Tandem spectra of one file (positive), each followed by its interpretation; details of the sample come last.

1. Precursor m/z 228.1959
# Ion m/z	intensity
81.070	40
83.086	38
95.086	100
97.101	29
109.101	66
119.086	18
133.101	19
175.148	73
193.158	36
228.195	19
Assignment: The ion is C13H26NO2+. (p = 1.00). Eluted at 236 s.
Peak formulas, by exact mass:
  81.070 C6H9+
  83.086 C6H11+
  95.086 C7H11+
  97.101 C7H13+
  109.101 C8H13+
  119.086 C9H11+
  133.101 C10H13+ loss of C3H13NO2
  175.148 C13H19+ loss of 2 H2O + NH3
  193.158 C13H21O+ loss of H2O + NH3
  228.195 C13H26NO2+ precursor

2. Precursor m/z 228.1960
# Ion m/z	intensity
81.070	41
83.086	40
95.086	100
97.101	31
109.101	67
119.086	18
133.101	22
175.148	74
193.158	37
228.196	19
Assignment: The ion is C13H26NO2+. (p = 1.00). Eluted at 230 s.
Peak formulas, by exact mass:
  81.070 C6H9+
  83.086 C6H11+
  95.086 C7H11+
  97.101 C7H13+
  109.101 C8H13+
  119.086 C9H11+
  133.101 C10H13+ loss of C3H13NO2
  175.148 C13H19+ loss of 2 H2O + NH3
  193.158 C13H21O+ loss of H2O + NH3
  228.196 C13H26NO2+ precursor

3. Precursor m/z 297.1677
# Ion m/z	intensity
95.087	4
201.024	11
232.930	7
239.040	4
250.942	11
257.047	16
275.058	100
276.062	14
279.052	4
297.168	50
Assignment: No annotation. Eluted at 175 s.

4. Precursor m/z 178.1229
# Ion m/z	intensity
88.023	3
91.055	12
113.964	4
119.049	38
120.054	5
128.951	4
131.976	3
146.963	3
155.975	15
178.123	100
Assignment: The ion is C11H16NO+. (p = 0.99). Eluted at 167 s.
Peak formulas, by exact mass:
  91.055 C7H7+ loss of C4H9NO
  119.049 C8H7O+ loss of C3H9N
  178.123 C11H16NO+ precursor

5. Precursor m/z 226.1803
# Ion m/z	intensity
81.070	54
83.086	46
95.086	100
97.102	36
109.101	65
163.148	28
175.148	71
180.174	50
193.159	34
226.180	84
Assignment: The ion is C13H24NO2+. (p = 0.95). Eluted at 224 s.
Peak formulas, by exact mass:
  81.070 C6H9+
  83.086 C6H11+
  95.086 C7H11+
  97.102 C7H13+
  109.101 C8H13+
  163.148 C12H19+ loss of CH5NO2
  180.174 C12H22N+ loss of CH2O2
  226.180 C13H24NO2+ precursor

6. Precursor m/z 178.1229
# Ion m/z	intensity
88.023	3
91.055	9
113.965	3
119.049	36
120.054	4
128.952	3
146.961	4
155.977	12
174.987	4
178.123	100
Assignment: The ion is C11H16NO+. (p = 0.99). Eluted at 143 s.
Peak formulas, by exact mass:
  91.055 C7H7+ loss of C4H9NO
  119.049 C8H7O+ loss of C3H9N
  178.123 C11H16NO+ precursor

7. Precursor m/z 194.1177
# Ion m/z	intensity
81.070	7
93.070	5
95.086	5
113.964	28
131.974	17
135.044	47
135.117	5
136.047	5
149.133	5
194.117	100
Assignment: The ion is C11H16NO2+. (p = 0.96). Eluted at 231 s.
Peak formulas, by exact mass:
  81.070 C6H9+
  93.070 C7H9+
  95.086 C7H11+ loss of C4H5NO2
  135.044 C8H7O2+ loss of C3H9N
  135.117 C10H15+ loss of CHNO2
  194.117 C11H16NO2+ precursor
Possible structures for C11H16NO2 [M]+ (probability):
  (4-carboxyphenyl)methyl-trimethylazanium, C[N+](C)(C)Cc1ccc(C(=O)O)cc1: 12%
  other: 88%

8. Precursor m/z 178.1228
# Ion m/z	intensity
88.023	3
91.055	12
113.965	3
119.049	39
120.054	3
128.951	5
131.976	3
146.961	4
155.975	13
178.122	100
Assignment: The ion is C11H16NO+. (p = 0.99). Eluted at 149 s.
Peak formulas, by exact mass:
  91.055 C7H7+ loss of C4H9NO
  119.049 C8H7O+ loss of C3H9N
  178.122 C11H16NO+ precursor

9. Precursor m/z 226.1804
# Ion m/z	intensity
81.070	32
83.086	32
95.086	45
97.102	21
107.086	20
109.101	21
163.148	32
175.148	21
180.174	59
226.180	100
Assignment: Level 3: related to the [M+H-H2O]+ ion of Brassylic acid, O=C(O)CCCCCCCCCCCC(=O)O, with +HN -O (-0.9840 Da). 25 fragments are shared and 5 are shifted. That gives C13H24NO2+. The link is tentative. Eluted at 212 s.
Peak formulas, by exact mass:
  81.070 C6H9+
  83.086 C6H11+
  95.086 C7H11+
  97.102 C7H13+
  107.086 C8H11+
  109.101 C8H13+
  163.148 C12H19+ loss of CH5NO2
  180.174 C12H22N+ loss of CH2O2
  226.180 C13H24NO2+ precursor

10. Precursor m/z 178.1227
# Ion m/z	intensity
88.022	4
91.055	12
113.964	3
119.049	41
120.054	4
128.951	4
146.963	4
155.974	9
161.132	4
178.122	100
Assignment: The ion is C11H16NO+. (p = 0.99). Eluted at 214 s.
Peak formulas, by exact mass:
  91.055 C7H7+ loss of C4H9NO
  119.049 C8H7O+ loss of C3H9N
  178.122 C11H16NO+ precursor

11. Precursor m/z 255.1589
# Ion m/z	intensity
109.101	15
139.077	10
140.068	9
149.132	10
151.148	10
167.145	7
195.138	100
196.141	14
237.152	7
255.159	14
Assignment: The ion is C14H23O4+. This ion alone may not settle the call. (p = 0.91). Eluted at 240 s.
Peak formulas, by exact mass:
  109.101 C8H13+
  149.132 C11H17+
  151.148 C11H19+
  195.138 C12H19O2+ loss of C2H4O2
  255.159 C14H23O4+ precursor

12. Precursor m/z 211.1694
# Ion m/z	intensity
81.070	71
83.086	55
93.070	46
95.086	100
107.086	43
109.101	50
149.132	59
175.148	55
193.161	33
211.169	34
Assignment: The ion is C13H23O2+. (p = 1.00). Eluted at 233 s.
Peak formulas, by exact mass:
  81.070 C6H9+
  83.086 C6H11+
  93.070 C7H9+
  95.086 C7H11+
  107.086 C8H11+
  109.101 C8H13+
  149.132 C11H17+ loss of C2H6O2
  175.148 C13H19+ loss of 2 H2O
  211.169 C13H23O2+ precursor

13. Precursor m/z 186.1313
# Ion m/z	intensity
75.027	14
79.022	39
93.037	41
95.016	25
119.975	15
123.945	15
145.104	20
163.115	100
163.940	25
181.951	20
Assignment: Unassigned. Eluted at 178 s.

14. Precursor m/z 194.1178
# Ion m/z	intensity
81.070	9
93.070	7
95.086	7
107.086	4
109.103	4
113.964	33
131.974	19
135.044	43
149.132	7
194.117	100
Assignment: The ion is C11H16NO2+. (p = 0.96). Eluted at 243 s.
Peak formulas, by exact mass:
  81.070 C6H9+
  93.070 C7H9+
  95.086 C7H11+ loss of C4H5NO2
  107.086 C8H11+ loss of C3H5NO2
  135.044 C8H7O2+ loss of C3H9N
  194.117 C11H16NO2+ precursor
Possible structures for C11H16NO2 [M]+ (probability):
  (4-carboxyphenyl)methyl-trimethylazanium, C[N+](C)(C)Cc1ccc(C(=O)O)cc1: 12%
  other: 88%

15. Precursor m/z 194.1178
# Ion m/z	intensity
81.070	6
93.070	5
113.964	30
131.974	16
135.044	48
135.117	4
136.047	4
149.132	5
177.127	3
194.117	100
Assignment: The ion is C11H16NO2+. (p = 0.96). Eluted at 219 s.
Peak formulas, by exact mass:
  81.070 C6H9+
  93.070 C7H9+
  135.044 C8H7O2+ loss of C3H9N
  135.117 C10H15+ loss of CHNO2
  194.117 C11H16NO2+ precursor
Possible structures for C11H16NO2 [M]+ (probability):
  (4-carboxyphenyl)methyl-trimethylazanium, C[N+](C)(C)Cc1ccc(C(=O)O)cc1: 12%
  other: 88%

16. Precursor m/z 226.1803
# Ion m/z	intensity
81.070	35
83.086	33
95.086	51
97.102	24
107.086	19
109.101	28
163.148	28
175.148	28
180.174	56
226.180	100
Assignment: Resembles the [M+H-H2O]+ spectrum of Brassylic acid (O=C(O)CCCCCCCCCCCC(=O)O, m/z 227.1642); the precursor differs by +HN -O. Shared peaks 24, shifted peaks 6. That gives C13H24NO2+. The link is tentative. Eluted at 218 s.
Peak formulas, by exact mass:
  81.070 C6H9+
  83.086 C6H11+
  95.086 C7H11+
  97.102 C7H13+
  107.086 C8H11+
  109.101 C8H13+
  163.148 C12H19+ loss of CH5NO2
  180.174 C12H22N+ loss of CH2O2
  226.180 C13H24NO2+ precursor

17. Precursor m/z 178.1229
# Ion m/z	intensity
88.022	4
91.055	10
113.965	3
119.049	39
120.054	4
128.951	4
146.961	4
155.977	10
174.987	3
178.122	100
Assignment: The ion is C11H16NO+. (p = 0.99). Eluted at 138 s.
Peak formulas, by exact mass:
  91.055 C7H7+ loss of C4H9NO
  119.049 C8H7O+ loss of C3H9N
  178.122 C11H16NO+ precursor

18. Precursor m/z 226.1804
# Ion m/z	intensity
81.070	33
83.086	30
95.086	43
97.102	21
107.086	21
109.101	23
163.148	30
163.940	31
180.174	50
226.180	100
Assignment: The ion is C13H24NO2+. (p = 1.00). Eluted at 206 s.
Peak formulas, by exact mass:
  81.070 C6H9+
  83.086 C6H11+
  95.086 C7H11+
  97.102 C7H13+
  107.086 C8H11+
  109.101 C8H13+
  163.148 C12H19+ loss of CH5NO2
  180.174 C12H22N+ loss of CH2O2
  226.180 C13H24NO2+ precursor
Possible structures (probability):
  13-amino-13-oxotridecanoic acid, NC(=O)CCCCCCCCCCCC(=O)O as [M+H-H2O]+ (in silico): 9%
  azacyclotetradecane-2,14-dione, O=C1CCCCCCCCCCCC(=O)N1 as [M+H]+: 3%
  12-(methylamino)-12-oxododecanoic acid, CNC(=O)CCCCCCCCCCC(=O)O as [M+H-H2O]+: 3%
  other: 85%

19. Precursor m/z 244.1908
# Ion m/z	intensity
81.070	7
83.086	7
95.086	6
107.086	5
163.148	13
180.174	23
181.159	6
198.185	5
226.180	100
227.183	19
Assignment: Ion C13H26NO3+, likely [M+H]+ of C13H25NO3; structure open. (p = 0.97). Eluted at 220 s.
Peak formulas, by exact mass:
  81.070 C6H9+
  83.086 C6H11+
  95.086 C7H11+
  107.086 C8H11+
  163.148 C12H19+ loss of CH7NO3
  180.174 C12H22N+ loss of CH2O2 + H2O
  181.159 C12H21O+ loss of CH5NO2
  198.185 C12H24NO+ loss of CH2O2
  226.180 C13H24NO2+ loss of H2O
Possible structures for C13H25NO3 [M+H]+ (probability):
  13-amino-13-oxotridecanoic acid, NC(=O)CCCCCCCCCCCC(=O)O (in silico): 21%
  other: 79%

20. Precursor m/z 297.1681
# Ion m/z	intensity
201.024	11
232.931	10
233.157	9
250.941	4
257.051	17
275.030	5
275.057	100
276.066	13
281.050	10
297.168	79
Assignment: No confident match or formula. Eluted at 187 s.

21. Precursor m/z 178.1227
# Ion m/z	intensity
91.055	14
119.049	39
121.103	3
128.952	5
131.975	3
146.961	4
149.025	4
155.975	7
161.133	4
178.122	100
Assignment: The ion is C11H16NO+. (p = 0.99). Eluted at 234 s.
Peak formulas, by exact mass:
  91.055 C7H7+ loss of C4H9NO
  119.049 C8H7O+ loss of C3H9N
  178.122 C11H16NO+ precursor

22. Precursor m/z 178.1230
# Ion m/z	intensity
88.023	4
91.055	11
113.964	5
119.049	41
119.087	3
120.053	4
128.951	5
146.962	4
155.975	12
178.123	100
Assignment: The ion is C11H16NO+. (p = 0.99). Eluted at 185 s.
Peak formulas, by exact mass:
  91.055 C7H7+ loss of C4H9NO
  119.049 C8H7O+ loss of C3H9N
  178.123 C11H16NO+ precursor

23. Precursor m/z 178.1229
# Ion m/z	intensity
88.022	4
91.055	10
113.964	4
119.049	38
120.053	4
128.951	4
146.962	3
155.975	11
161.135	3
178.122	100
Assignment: The ion is C11H16NO+. (p = 0.99). Eluted at 197 s.
Peak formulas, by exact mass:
  91.055 C7H7+ loss of C4H9NO
  119.049 C8H7O+ loss of C3H9N
  178.122 C11H16NO+ precursor

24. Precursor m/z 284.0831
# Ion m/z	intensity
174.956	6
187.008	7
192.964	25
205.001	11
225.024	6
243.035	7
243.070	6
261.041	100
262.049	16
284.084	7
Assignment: Unassigned. Eluted at 169 s.

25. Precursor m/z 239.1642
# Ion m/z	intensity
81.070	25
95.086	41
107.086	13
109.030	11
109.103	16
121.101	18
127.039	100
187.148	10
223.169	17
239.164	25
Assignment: Ion formula probably C14H23O3+. (p = 0.84). Eluted at 245 s.
Peak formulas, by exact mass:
  81.070 C6H9+
  95.086 C7H11+
  107.086 C8H11+
  121.101 C9H13+
  127.039 C6H7O3+
  239.164 C14H23O3+ precursor

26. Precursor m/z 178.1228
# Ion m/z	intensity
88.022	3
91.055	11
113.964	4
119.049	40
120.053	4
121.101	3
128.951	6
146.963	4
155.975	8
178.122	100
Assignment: The ion is C11H16NO+. (p = 0.99). Eluted at 228 s.
Peak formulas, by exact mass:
  91.055 C7H7+ loss of C4H9NO
  119.049 C8H7O+ loss of C3H9N
  121.101 C9H13+ loss of C2H3NO
  178.122 C11H16NO+ precursor

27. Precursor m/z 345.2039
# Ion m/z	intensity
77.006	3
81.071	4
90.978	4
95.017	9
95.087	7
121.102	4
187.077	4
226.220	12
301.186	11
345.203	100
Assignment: Unassigned. Eluted at 245 s.

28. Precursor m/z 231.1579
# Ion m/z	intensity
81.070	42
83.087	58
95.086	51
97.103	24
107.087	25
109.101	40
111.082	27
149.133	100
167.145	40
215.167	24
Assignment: The ion is C12H23O4+. This ion alone may not settle the call. (p = 0.95). Eluted at 237 s.
Peak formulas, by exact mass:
  81.070 C6H9+
  95.086 C7H11+
  107.087 C8H11+
  109.101 C8H13+
  149.133 C11H17+ loss of CH6O4

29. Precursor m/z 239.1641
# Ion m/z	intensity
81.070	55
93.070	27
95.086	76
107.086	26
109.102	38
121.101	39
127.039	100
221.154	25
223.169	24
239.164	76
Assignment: The ion is C14H23O3+. (p = 1.00). Eluted at 233 s.
Peak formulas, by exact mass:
  81.070 C6H9+
  93.070 C7H9+
  95.086 C7H11+
  107.086 C8H11+
  109.102 C8H13+
  121.101 C9H13+
  127.039 C6H7O3+
  221.154 C14H21O2+ loss of H2O
  239.164 C14H23O3+ precursor

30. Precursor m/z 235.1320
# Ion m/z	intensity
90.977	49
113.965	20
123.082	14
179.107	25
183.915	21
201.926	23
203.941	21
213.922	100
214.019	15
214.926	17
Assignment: No confident match or formula. Eluted at 163 s.

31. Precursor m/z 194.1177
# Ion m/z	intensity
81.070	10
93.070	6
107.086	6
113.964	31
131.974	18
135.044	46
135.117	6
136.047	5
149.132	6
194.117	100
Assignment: The ion is C11H16NO2+. (p = 0.96). Eluted at 237 s.
Peak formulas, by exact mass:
  81.070 C6H9+
  93.070 C7H9+
  107.086 C8H11+ loss of C3H5NO2
  135.044 C8H7O2+ loss of C3H9N
  135.117 C10H15+ loss of CHNO2
  194.117 C11H16NO2+ precursor
Possible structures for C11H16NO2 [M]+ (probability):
  (4-carboxyphenyl)methyl-trimethylazanium, C[N+](C)(C)Cc1ccc(C(=O)O)cc1: 12%
  other: 88%

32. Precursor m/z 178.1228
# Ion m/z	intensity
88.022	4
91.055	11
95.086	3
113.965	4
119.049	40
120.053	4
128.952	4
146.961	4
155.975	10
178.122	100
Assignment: The ion is C11H16NO+. (p = 0.99). Eluted at 209 s.
Peak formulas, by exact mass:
  91.055 C7H7+ loss of C4H9NO
  95.086 C7H11+ loss of C4H5NO
  119.049 C8H7O+ loss of C3H9N
  178.122 C11H16NO+ precursor

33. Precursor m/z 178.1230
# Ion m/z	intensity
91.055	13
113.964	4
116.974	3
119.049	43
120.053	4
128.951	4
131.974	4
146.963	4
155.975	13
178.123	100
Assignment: The ion is C11H16NO+. (p = 0.99). Eluted at 173 s.
Peak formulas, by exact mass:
  91.055 C7H7+ loss of C4H9NO
  119.049 C8H7O+ loss of C3H9N
  178.123 C11H16NO+ precursor

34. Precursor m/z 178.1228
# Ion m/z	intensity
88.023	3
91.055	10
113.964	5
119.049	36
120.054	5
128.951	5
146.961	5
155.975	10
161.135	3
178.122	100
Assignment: The ion is C11H16NO+. (p = 0.99). Eluted at 203 s.
Peak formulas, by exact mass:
  91.055 C7H7+ loss of C4H9NO
  119.049 C8H7O+ loss of C3H9N
  178.122 C11H16NO+ precursor

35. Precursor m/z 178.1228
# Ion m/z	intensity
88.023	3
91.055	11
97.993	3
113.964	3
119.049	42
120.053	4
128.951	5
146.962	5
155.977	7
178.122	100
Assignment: The ion is C11H16NO+. (p = 0.99). Eluted at 222 s.
Peak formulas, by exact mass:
  91.055 C7H7+ loss of C4H9NO
  119.049 C8H7O+ loss of C3H9N
  178.122 C11H16NO+ precursor

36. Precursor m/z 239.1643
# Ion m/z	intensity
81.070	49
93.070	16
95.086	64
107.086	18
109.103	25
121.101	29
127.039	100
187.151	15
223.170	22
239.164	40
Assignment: The ion is C14H23O3+. (p = 0.99). Eluted at 239 s.
Peak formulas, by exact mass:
  81.070 C6H9+
  93.070 C7H9+
  95.086 C7H11+
  107.086 C8H11+
  121.101 C9H13+
  127.039 C6H7O3+
  239.164 C14H23O3+ precursor

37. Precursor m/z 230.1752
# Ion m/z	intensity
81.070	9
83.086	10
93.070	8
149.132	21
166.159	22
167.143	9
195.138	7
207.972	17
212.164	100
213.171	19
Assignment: Ion C12H24NO3+, likely [M+H]+ of C12H23NO3; structure open. (p = 0.96). Eluted at 198 s.
Peak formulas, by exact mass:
  81.070 C6H9+
  83.086 C6H11+
  93.070 C7H9+
  149.132 C11H17+ loss of CH7NO3
  166.159 C11H20N+ loss of CH2O2 + H2O
  167.143 C11H19O+ loss of CH5NO2
  195.138 C12H19O2+ loss of H2O + NH3
  212.164 C12H22NO2+ loss of H2O
Possible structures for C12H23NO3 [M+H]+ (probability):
  12-amino-12-oxododecanoic acid, NC(=O)CCCCCCCCCCC(=O)O (in silico): 21%
  other: 79%

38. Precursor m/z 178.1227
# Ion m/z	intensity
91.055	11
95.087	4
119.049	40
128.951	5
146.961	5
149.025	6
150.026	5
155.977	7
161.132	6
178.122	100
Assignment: The ion is C11H16NO+. (p = 0.98). Eluted at 240 s.
Peak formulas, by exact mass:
  91.055 C7H7+ loss of C4H9NO
  119.049 C8H7O+ loss of C3H9N
  178.122 C11H16NO+ precursor

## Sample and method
Mass spectrometer: Q Exactive
Study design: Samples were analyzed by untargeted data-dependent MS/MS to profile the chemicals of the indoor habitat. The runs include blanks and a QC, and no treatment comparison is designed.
Run type: blank
Project: MS Human Habitat Group 4
Repository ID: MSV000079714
